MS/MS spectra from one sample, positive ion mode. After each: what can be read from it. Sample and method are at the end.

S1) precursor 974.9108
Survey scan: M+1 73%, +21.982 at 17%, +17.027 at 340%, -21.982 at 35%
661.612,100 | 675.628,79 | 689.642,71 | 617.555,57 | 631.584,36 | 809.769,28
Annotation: Likely formula C62H116O6 ([M+NH4]+, ion C62H120NO6+). tR 21.9 min. Energy setting: 30.
Peaks:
  661.612 = C43H81O4+
  675.628 = C44H83O4+
  689.642 = C45H85O4+

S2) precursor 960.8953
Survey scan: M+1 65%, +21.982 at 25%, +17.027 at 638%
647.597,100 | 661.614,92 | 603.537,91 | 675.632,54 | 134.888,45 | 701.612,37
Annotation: Lipid: TG 58:2 (C61H114O6, [M+NH4]+). tR 21.9 min. Energy setting: 30.
Peaks:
  647.597 = C42H79O4+

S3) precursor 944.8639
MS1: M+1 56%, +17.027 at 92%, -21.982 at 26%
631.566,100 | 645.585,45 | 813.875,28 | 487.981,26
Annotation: Best ion formula, uncertain: C60H114NO6+. tR 21.9 min. Energy setting: 30.
Peaks:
  631.566 = C41H75O4+

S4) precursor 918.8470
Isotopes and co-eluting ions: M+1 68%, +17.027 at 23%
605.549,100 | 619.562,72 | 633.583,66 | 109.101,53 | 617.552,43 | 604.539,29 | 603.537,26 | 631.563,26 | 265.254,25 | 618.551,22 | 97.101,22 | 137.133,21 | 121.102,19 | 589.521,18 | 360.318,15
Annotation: Level 3: TG 55:2 | C58H108O6 | [M+NH4]+. Only the total of carbons and double bonds is known. tR 21.9 min. Energy setting: 30.
Peaks:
  97.101 = C7H13+
  109.101 = C8H13+
  121.102 = C9H13+
  605.549 = C39H73O4+

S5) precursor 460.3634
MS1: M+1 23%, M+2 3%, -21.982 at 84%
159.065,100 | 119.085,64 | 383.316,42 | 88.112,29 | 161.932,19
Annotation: Composition C25H50NO6+; not identified further. Likely class: Glycerolipids. tR 21.9 min. Energy setting: 30.
Peaks:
  119.085 = C9H11+
  159.065 = C7H11O4+

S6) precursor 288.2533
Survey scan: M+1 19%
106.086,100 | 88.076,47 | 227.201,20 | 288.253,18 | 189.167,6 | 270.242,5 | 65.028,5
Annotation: [M+H]+ of C16H33NO3: Lauryl diethanolamide, CCCCCCCCCCCC(=O)N(CCO)CCO, or an isomer much like it. Likely class: Fatty Acyls. tR 21.9 min. Energy setting: 30.
Candidates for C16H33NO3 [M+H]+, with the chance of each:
  Lauryl diethanolamide, CCCCCCCCCCCC(=O)N(CCO)CCO (0.16)
  something else (0.84)
Peaks:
  88.076 = C4H10NO+
  106.086 = C4H12NO2+
  227.201 = C14H27O2+ (loss of C2H7NO)
  270.242 = C16H32NO2+ (loss of H2O)
  288.253 = C16H34NO3+ (precursor)

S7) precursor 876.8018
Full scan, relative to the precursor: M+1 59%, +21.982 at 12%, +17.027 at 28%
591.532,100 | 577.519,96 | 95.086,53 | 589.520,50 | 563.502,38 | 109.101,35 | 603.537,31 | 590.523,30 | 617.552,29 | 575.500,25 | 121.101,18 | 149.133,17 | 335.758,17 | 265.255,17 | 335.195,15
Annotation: [M+NH4]+ of TG 52:2, C55H102O6 (rule-based lipid annotation). Sum composition; the individual chains are not resolved. tR 22.0 min. Energy setting: 30.
Peaks:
  95.086 = C7H11+
  109.101 = C8H13+
  121.101 = C9H13+
  563.502 = C36H67O4+
  577.519 = C37H69O4+

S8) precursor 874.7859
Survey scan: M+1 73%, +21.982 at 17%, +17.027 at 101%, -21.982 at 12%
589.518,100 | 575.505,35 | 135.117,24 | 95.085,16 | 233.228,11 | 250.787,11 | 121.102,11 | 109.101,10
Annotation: [M+NH4]+ of TG 52:3, C55H100O6 (rule-based lipid annotation). tR 21.9 min. Energy setting: 30.
Peaks:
  95.085 = C7H11+
  109.101 = C8H13+
  135.117 = C10H15+
  589.518 = C38H69O4+

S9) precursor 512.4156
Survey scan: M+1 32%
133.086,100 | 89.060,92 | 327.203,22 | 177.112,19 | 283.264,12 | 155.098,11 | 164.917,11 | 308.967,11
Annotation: Likely formula C26H54O8 ([M+NH4]+, ion C26H58NO8+). Likely class: Organooxygen compounds. tR 21.9 min. Energy setting: 30.
Candidates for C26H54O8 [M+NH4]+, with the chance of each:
  Dodecylheptaglycol, CCCCCCCCCCCCOCCOCCOCCOCCOCCOCCOCCO (0.30)
  CCCCCCCCCCC(C)OCCOCCOCCOCCOCCOCCOCCO (in silico) (0.05)
  something else (0.65)
Peaks:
  89.060 = C4H9O2+
  133.086 = C6H13O3+
  177.112 = C8H17O4+

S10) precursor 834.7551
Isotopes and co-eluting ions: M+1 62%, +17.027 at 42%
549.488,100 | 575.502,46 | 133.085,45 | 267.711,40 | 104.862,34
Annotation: Lipid: TG 49:2 (C52H96O6, [M+NH4]+). tR 21.9 min. Energy setting: 30.
Peaks:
  549.488 = C35H65O4+
  575.502 = C37H67O4+

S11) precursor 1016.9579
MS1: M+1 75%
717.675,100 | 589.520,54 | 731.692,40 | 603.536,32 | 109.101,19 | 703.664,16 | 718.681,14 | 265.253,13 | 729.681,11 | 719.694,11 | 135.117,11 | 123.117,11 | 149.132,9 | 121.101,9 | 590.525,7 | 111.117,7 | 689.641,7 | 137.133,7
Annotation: Level 3: TG 62:2 | C65H122O6 | [M+NH4]+. Sum composition; the individual chains are not resolved. tR 21.9 min. Energy setting: 30.
Peaks:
  109.101 = C8H13+
  111.117 = C8H15+
  121.101 = C9H13+
  123.117 = C9H15+
  135.117 = C10H15+
  137.133 = C10H17+
  149.132 = C11H17+
  265.253 = C18H33O+
  717.675 = C47H89O4+
  731.692 = C48H91O4+

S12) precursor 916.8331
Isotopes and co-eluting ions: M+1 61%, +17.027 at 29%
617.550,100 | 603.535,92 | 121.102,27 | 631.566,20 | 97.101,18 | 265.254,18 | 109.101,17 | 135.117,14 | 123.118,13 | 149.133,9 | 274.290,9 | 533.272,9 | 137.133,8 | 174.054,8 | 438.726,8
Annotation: [M+NH4]+ of TG 55:3, C58H106O6 (rule-based lipid annotation). Sum composition; the individual chains are not resolved. tR 22.0 min. Energy setting: 30.
Peaks:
  97.101 = C7H13+
  109.101 = C8H13+
  121.102 = C9H13+
  135.117 = C10H15+
  149.133 = C11H17+
  174.054 = C10H8NO2+
  603.535 = C39H71O4+
  617.550 = C40H73O4+
  631.566 = C41H75O4+

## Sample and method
Species: Caenorhabditis elegans
Mass spectrometer: Thermo Orbitrap ID-X Tribrid
Medium: NGM plates with OP50, 51 mM NaCl
Material: whole worms (day 1 adults)
Method: positive mode lipidomics, C18
Genotype: wild type
Time: day 1 adult
Sample: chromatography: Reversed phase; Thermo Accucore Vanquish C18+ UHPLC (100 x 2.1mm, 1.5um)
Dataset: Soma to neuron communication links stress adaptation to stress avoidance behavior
